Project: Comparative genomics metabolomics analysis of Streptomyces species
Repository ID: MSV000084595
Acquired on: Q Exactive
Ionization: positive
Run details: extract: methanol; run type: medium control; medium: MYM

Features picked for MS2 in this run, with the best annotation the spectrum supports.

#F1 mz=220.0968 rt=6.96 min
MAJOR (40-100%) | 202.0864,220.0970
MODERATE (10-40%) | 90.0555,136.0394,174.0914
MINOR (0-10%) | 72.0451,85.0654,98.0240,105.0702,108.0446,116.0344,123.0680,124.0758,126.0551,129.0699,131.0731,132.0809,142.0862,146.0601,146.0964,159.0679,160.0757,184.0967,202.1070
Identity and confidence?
Ion formula C12H14NO3+; adduct and structure open. Confidence 1.00.
Fragment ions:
- 220.0970 C12H14NO3+ precursor
- 202.0864 C12H12NO2+
- 174.0914 C11H12NO+
- 160.0757 C10H10NO+
- 146.0964 C10H12N+
- 136.0394 C7H6NO2+
- 129.0699 C10H9+
- 124.0758 C7H10NO+
- 116.0344 C4H6NO3+
- 90.0555 C3H8NO2+

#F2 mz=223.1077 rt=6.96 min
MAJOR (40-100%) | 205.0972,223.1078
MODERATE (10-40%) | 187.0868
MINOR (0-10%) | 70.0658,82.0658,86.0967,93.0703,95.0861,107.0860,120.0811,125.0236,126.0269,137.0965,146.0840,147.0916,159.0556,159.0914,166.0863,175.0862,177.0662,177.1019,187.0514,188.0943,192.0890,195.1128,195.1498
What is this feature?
C11H15N2O3+; most likely C11H14N2O3 as [M+H]+. No structure assigned. Confidence 0.84.
Fragment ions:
- 223.1078 C11H15N2O3+ precursor
- 205.0972 C11H13N2O2+
- 195.1128 C10H15N2O2+
- 187.0868 C11H11N2O+
- 177.1019 C10H13N2O+
- 177.0662 C9H9N2O2+
- 175.0862 C10H11N2O+
- 166.0863 C9H12NO2+
- 159.0914 C10H11N2+
- 147.0916 C9H11N2+
- 120.0811 C8H10N+
- 82.0658 C5H8N+
- 70.0658 C4H8N+

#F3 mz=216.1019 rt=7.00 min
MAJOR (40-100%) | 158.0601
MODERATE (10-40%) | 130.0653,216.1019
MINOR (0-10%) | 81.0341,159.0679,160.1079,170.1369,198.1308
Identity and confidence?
C13H14NO2+; most likely C13H13NO2 as [M+H]+. No structure assigned. Confidence 0.97.
Fragment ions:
- 216.1019 C13H14NO2+ precursor
- 158.0601 C10H8NO+
- 130.0653 C9H8N+
- 81.0341 C5H5O+

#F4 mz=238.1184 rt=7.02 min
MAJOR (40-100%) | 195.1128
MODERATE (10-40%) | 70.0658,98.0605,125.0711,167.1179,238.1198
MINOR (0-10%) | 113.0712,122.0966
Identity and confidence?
Ion formula C11H16N3O3+; adduct and structure open. Confidence 0.91.
Fragment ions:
- 238.1198 C11H16N3O3+ precursor
- 195.1128 C10H15N2O2+
- 167.1179 C9H15N2O+
- 125.0711 C6H9N2O+
- 98.0605 C5H8NO+
- 70.0658 C4H8N+

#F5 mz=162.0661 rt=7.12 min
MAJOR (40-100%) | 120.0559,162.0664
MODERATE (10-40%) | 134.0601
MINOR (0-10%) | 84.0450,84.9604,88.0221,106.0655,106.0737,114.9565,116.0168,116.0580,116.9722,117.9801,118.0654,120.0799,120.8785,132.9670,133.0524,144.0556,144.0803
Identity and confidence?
C8H8N3O+; most likely C8H7N3O as [M+H]+. No structure assigned. Confidence 0.95.
Fragment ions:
- 162.0664 C8H8N3O+ precursor
- 144.0556 C8H6N3+
- 120.0559 C6H6N3+
- 106.0655 C7H8N+

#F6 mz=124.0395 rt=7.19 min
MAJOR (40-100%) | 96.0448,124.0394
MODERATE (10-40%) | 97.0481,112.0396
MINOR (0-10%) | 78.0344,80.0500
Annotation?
C6H6NO2+; most likely C6H5NO2 as [M+H]+. No structure assigned. Confidence 0.96.
Fragment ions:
- 124.0394 C6H6NO2+ precursor
- 96.0448 C5H6NO+

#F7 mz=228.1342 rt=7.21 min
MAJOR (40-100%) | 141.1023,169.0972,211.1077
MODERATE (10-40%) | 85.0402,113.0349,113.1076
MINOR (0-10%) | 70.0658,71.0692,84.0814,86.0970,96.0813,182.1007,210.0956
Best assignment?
Ion formula C10H18N3O3+; adduct and structure open. Class: Carboxylic acids and derivatives. Possibly formed in the source. Confidence 1.00.
Fragment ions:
- 211.1077 C10H15N2O3+
- 169.0972 C8H13N2O2+
- 141.1023 C7H13N2O+
- 113.1076 C6H13N2+
- 113.0349 C4H5N2O2+
- 86.0970 C5H12N+
- 85.0402 C3H5N2O+
- 70.0658 C4H8N+

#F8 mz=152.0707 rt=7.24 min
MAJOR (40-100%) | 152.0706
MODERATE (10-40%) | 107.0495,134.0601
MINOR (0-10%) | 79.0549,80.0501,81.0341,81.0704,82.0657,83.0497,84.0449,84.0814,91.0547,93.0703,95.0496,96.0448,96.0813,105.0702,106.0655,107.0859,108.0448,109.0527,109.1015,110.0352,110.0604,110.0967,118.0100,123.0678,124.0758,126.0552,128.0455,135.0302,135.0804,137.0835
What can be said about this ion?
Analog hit: 3,4-dihydroxyphenylglycol | OCC(O)c1ccc(O)c(O)c1 | [M+H-H2O]+ | delta -0.9840 | +HN -O. That gives C8H10NO2+. The formula is firmer than the structure.
Fragment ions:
- 152.0706 C8H10NO2+ precursor
- 134.0601 C8H8NO+
- 124.0758 C7H10NO+
- 110.0604 C6H8NO+
- 108.0448 C6H6NO+
- 107.0495 C7H7O+
- 106.0655 C7H8N+
- 96.0813 C6H10N+
- 95.0496 C6H7O+
- 93.0703 C7H9+
- 83.0497 C5H7O+
- 82.0657 C5H8N+
- 81.0704 C6H9+
- 79.0549 C6H7+

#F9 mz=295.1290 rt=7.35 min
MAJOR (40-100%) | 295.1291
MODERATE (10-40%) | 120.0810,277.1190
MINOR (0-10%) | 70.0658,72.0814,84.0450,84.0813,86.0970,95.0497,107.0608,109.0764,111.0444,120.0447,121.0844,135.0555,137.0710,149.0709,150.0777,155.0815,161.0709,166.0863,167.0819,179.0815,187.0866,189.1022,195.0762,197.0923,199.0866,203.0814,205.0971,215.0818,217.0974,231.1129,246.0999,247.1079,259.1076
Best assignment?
C14H19N2O5+; most likely C14H18N2O5 as [M+H]+. No structure assigned. Confidence 0.73.
Fragment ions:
- 295.1291 C14H19N2O5+ precursor
- 277.1190 C14H17N2O4+
- 259.1076 C14H15N2O3+
- 247.1079 C13H15N2O3+
- 246.0999 C13H14N2O3+•
- 231.1129 C13H15N2O2+
- 217.0974 C12H13N2O2+
- 215.0818 C12H11N2O2+
- 205.0971 C11H13N2O2+
- 203.0814 C11H11N2O2+
- 199.0866 C12H11N2O+
- 197.0923 C9H13N2O3+
- 195.0762 C9H11N2O3+
- 189.1022 C11H13N2O+
- 187.0866 C11H11N2O+
- 179.0815 C9H11N2O2+
- 167.0819 C8H11N2O2+
- 166.0863 C9H12NO2+
- 161.0709 C9H9N2O+
- 155.0815 C7H11N2O2+
- 149.0709 C8H9N2O+
- 137.0710 C7H9N2O+
- 135.0555 C7H7N2O+
- 120.0810 C8H10N+
- 120.0447 C7H6NO+
- 111.0444 C6H7O2+
- 109.0764 C6H9N2+
- 107.0608 C6H7N2+
- 95.0497 C6H7O+
- 86.0970 C5H12N+
- 84.0813 C5H10N+
- 84.0450 C4H6NO+
- 72.0814 C4H10N+
- 70.0658 C4H8N+

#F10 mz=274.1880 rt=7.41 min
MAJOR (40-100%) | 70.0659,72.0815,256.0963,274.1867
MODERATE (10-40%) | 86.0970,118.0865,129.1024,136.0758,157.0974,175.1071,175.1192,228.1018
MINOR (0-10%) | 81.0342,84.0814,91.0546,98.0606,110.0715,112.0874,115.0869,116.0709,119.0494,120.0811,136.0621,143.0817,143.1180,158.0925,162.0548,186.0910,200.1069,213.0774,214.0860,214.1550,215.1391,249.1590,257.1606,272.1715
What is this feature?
C11H24N5O3+; most likely C11H23N5O3 as [M+H]+. No structure assigned. Class: Carboxylic acids and derivatives. Confidence 0.94.
Fragment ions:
- 274.1867 C11H24N5O3+ precursor
- 257.1606 C11H21N4O3+
- 215.1391 C10H19N2O3+
- 175.1192 C6H15N4O2+
- 158.0925 C6H12N3O2+
- 157.0974 C7H13N2O2+
- 143.1180 C7H15N2O+
- 136.0758 C8H10NO+
- 129.1024 C6H13N2O+
- 120.0811 C8H10N+
- 118.0865 C5H12NO2+
- 116.0709 C5H10NO2+
- 115.0869 C5H11N2O+
- 112.0874 C5H10N3+
- 86.0970 C5H12N+
- 84.0814 C5H10N+
- 72.0815 C4H10N+
- 70.0659 C4H8N+

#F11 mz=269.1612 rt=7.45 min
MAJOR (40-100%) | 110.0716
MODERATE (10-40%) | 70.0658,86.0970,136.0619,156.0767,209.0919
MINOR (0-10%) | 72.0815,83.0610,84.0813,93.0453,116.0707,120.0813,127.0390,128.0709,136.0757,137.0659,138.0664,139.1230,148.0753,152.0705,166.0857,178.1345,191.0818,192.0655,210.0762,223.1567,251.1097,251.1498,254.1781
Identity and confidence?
C12H20N4O3, [M+H]+: Histidinyl-Isoleucine or an isomer (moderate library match). CCC(C)C(NC(=O)C(N)Cc1c[nH]cn1)C(=O)O Alternative with the same formula: Histidinyl-Leucine (CC(C)CC(NC(=O)C(N)Cc1c[nH]cn1)C(=O)O). Belongs to Organic acids and derivatives > Carboxylic acids and derivatives.
Fragment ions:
- 251.1498 C12H19N4O2+
- 223.1567 C11H19N4O+
- 178.1345 C10H16N3+
- 156.0767 C6H10N3O2+
- 136.0757 C8H10NO+
- 120.0813 C8H10N+
- 110.0716 C5H8N3+
- 93.0453 C5H5N2+
- 86.0970 C5H12N+
- 84.0813 C5H10N+
- 83.0610 C4H7N2+
- 72.0815 C4H10N+
- 70.0658 C4H8N+

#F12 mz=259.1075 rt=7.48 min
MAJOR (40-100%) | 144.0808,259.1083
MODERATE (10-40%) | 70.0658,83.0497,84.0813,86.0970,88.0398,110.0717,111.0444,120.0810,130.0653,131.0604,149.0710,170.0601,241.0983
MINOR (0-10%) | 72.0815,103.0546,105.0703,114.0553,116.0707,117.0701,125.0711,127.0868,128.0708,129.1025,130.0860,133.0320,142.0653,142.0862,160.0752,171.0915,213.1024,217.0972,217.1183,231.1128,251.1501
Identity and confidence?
C14H15N2O3+; most likely C14H14N2O3 as [M+H]+. No structure assigned. Confidence 0.81.
Fragment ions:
- 259.1083 C14H15N2O3+ precursor
- 241.0983 C14H13N2O2+
- 231.1128 C13H15N2O2+
- 217.0972 C12H13N2O2+
- 213.1024 C13H13N2O+
- 170.0601 C11H8NO+
- 149.0710 C8H9N2O+
- 144.0808 C10H10N+
- 131.0604 C8H7N2+
- 130.0653 C9H8N+
- 128.0708 C6H10NO2+
- 120.0810 C8H10N+
- 111.0444 C6H7O2+
- 105.0703 C8H9+
- 88.0398 C3H6NO2+
- 84.0813 C5H10N+
- 83.0497 C5H7O+
- 72.0815 C4H10N+
- 70.0658 C4H8N+

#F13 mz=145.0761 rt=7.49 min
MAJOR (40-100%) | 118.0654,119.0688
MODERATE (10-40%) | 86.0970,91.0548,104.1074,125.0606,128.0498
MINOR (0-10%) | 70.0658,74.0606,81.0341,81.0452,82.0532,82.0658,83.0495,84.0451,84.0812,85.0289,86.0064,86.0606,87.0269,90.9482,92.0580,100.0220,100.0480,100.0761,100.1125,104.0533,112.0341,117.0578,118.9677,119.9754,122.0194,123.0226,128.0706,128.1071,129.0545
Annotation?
C9H9N2+; most likely C9H8N2 as [M+H]+. No structure assigned. Confidence 0.95.
Fragment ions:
- 128.0498 C9H6N+
- 118.0654 C8H8N+
- 91.0548 C7H7+
- 81.0452 C4H5N2+

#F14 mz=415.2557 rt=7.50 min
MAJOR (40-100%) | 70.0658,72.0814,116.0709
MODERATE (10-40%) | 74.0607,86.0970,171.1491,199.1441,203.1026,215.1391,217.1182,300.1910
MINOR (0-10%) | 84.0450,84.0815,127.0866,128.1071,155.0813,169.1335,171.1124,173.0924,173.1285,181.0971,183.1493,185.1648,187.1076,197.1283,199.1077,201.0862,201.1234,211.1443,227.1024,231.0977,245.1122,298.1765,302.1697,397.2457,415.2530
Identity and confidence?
C19H35N4O6+; most likely C19H34N4O6 as [M+H]+. No structure assigned. Confidence 0.94.
Fragment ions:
- 415.2530 C19H35N4O6+ precursor
- 397.2457 C19H33N4O5+
- 231.0977 C9H15N2O5+
- 227.1024 C10H15N2O4+
- 217.1182 C9H17N2O4+
- 215.1391 C10H19N2O3+
- 211.1443 C11H19N2O2+
- 203.1026 C8H15N2O4+
- 201.1234 C9H17N2O3+
- 199.1441 C10H19N2O2+
- 199.1077 C9H15N2O3+
- 197.1283 C10H17N2O2+
- 185.1648 C10H21N2O+
- 171.1491 C9H19N2O+
- 169.1335 C9H17N2O+
- 116.0709 C5H10NO2+
- 86.0970 C5H12N+
- 74.0607 C3H8NO+
- 72.0814 C4H10N+
- 70.0658 C4H8N+

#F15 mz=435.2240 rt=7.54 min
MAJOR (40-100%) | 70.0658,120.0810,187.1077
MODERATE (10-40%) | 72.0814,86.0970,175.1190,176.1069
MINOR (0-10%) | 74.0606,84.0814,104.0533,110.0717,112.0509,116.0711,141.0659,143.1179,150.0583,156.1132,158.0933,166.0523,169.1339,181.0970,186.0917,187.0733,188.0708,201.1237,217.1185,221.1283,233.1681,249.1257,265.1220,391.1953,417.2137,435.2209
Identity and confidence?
C21H31N4O6+; most likely C21H30N4O6 as [M+H]+. No structure assigned. Class: Polypeptides. Confidence 0.95.
Candidates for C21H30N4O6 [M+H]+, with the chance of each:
- CC(NC(=O)C1CCCN1C(=O)C(Cc1ccccc1)NC(=O)C(N)C(C)O)C(=O)O (in silico), p=0.11
- CC(NC(=O)C1CCCN1C(=O)C(NC(=O)C(N)Cc1ccccc1)C(C)O)C(=O)O (in silico), p=0.05
- not listed, p=0.84
Fragment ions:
- 435.2209 C21H31N4O6+ precursor
- 221.1283 C12H17N2O2+
- 217.1185 C9H17N2O4+
- 187.1077 C8H15N2O3+
- 176.1069 C11H14NO+
- 175.1190 C6H15N4O2+
- 120.0810 C8H10N+
- 116.0711 C5H10NO2+
- 86.0970 C5H12N+
- 74.0606 C3H8NO+
- 72.0814 C4H10N+
- 70.0658 C4H8N+

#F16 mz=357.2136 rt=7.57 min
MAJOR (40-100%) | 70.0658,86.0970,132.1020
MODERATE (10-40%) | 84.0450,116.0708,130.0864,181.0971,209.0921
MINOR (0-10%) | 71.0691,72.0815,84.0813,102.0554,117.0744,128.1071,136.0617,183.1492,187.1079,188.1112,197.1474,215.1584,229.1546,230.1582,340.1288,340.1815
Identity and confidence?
C16H29N4O5+; most likely C16H28N4O5 as [M+H]+. No structure assigned. Class: Carboxylic acids and derivatives. Confidence 0.95.
Candidates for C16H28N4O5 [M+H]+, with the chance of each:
- Gln-Leu-Pro, CC(C)CC(NC(=O)C(N)CCC(N)=O)C(=O)N1CCCC1C(=O)O, p=0.12
- Gln-Ile-Pro, CCC(C)C(NC(=O)C(N)CCC(N)=O)C(=O)N1CCCC1C(=O)O, p=0.08
- not listed, p=0.80
Fragment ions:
- 229.1546 C11H21N2O3+
- 209.0921 C10H13N2O3+
- 183.1492 C10H19N2O+
- 181.0971 C9H13N2O2+
- 132.1020 C6H14NO2+
- 130.0864 C6H12NO2+
- 116.0708 C5H10NO2+
- 102.0554 C4H8NO2+
- 86.0970 C5H12N+
- 84.0813 C5H10N+
- 84.0450 C4H6NO+
- 72.0815 C4H10N+
- 70.0658 C4H8N+

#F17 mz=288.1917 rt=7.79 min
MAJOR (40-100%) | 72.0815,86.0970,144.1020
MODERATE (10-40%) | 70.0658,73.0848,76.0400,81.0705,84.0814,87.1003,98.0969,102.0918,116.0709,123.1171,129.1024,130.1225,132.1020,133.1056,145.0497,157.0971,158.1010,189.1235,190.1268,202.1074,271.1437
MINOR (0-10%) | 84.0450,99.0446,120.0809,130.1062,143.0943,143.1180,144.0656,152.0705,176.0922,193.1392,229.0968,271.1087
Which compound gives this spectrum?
C13H26N3O4+; most likely C13H25N3O4 as [M+H]+. No structure assigned. Confidence 0.91.
Fragment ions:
- 202.1074 C9H16NO4+
- 189.1235 C8H17N2O3+
- 176.0922 C7H14NO4+
- 157.0971 C7H13N2O2+
- 152.0705 C8H10NO2+
- 145.0497 C6H9O4+
- 144.1020 C7H14NO2+
- 144.0656 C6H10NO3+
- 143.1180 C7H15N2O+
- 132.1020 C6H14NO2+
- 130.1225 C7H16NO+
- 129.1024 C6H13N2O+
- 123.1171 C9H15+
- 120.0809 C8H10N+
- 116.0709 C5H10NO2+
- 102.0918 C5H12NO+
- 99.0446 C5H7O2+
- 98.0969 C6H12N+
- 86.0970 C5H12N+
- 84.0814 C5H10N+
- 84.0450 C4H6NO+
- 81.0705 C6H9+
- 76.0400 C2H6NO2+
- 72.0815 C4H10N+
- 70.0658 C4H8N+

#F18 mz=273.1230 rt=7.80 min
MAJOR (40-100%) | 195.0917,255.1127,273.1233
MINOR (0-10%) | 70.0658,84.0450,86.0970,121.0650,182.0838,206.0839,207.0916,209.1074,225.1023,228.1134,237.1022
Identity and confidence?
C15H17N2O3+; most likely C15H16N2O3 as [M+H]+. No structure assigned. Class: Harmala alkaloids. Confidence 0.95.
Candidates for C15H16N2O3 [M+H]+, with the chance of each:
- 4-(9H-Pyrido[3,4-b]indol-1-yl)-1,2,4-butanetriol, OCC(O)CC(O)c1nccc2c1[nH]c1ccccc12, p=0.37
- not listed, p=0.63
Fragment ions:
- 273.1233 C15H17N2O3+ precursor
- 255.1127 C15H15N2O2+
- 237.1022 C15H13N2O+
- 209.1074 C14H13N2+
- 195.0917 C13H11N2+
